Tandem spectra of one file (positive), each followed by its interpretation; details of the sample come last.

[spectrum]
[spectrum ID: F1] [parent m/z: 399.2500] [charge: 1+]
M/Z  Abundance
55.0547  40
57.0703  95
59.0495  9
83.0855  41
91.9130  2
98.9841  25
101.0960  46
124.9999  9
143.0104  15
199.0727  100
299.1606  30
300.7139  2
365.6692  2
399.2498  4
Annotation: [M+H]+ of C18H39O7P: Tri(butoxyethyl)phosphate, CCCCOCCOP(=O)(OCCOCCCC)OCCOCCCC. Likely class: Organic phosphoric acids and derivatives. Estimated probability 0.97. Retention 6.5 min.
Peak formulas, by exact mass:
  55.0547: C4H7+
  57.0703: C4H9+ (piece *CCCC)
  59.0495: C3H7O+
  83.0855: C6H11+
  98.9841: H4O4P+
  101.0960: C6H13O+ (piece *CCOCCCC)
  124.9999: C2H6O4P+
  143.0104: C2H8O5P+
  199.0727: C6H16O5P+
  299.1606: C12H28O6P+ (piece *OP(=O)(OCCOCCCC)OCCOCCCC)
  399.2498: precursor
Candidates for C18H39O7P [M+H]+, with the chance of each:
  97% Tri(butoxyethyl)phosphate, CCCCOCCOP(=O)(OCCOCCCC)OCCOCCCC
  3% something else

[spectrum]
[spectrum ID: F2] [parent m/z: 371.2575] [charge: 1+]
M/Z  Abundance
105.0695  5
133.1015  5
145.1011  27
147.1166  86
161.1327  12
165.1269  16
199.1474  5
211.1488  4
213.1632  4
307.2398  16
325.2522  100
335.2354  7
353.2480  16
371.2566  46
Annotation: Ion formula C24H35O3+; adduct and structure open. Likely class: Steroids and steroid derivatives. Estimated probability 1.00. Retention 6.6 min.
Peak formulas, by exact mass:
  105.0695: C8H9+
  133.1015: C10H13+
  145.1011: C11H13+
  147.1166: C11H15+
  161.1327: C12H17+
  165.1269: C11H17O+
  199.1474: C15H19+ (loss of C9H16O3)
  211.1488: C16H19+ (loss of C8H16O3)
  213.1632: C16H21+ (loss of C8H14O3)
  325.2522: C23H33O+ (loss of CH2O2)
  335.2354: C24H31O+ (loss of 2 H2O)
  353.2480: C24H33O2+ (loss of H2O)
  371.2566: precursor

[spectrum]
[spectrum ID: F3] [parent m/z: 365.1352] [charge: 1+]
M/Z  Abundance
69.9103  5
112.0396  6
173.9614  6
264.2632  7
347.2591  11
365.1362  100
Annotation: Not annotated. Retention 6.6 min.

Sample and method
Sample origin: Mus musculus
Acquired on: Q Exactive
Sample: time: day 48; method: C18 reverse phase, positive mode, Q Exactive; social defeat: SHC; treatment: heat-killed Mycobacterium vaccae immunization (vs vehicle); latitude and longitude as deposited: 40.10 N, 107.25 W; strain: C57BL/6N; material: feces; setting: chronic disruption of rhythms
Dataset: ONR Primary - Stool
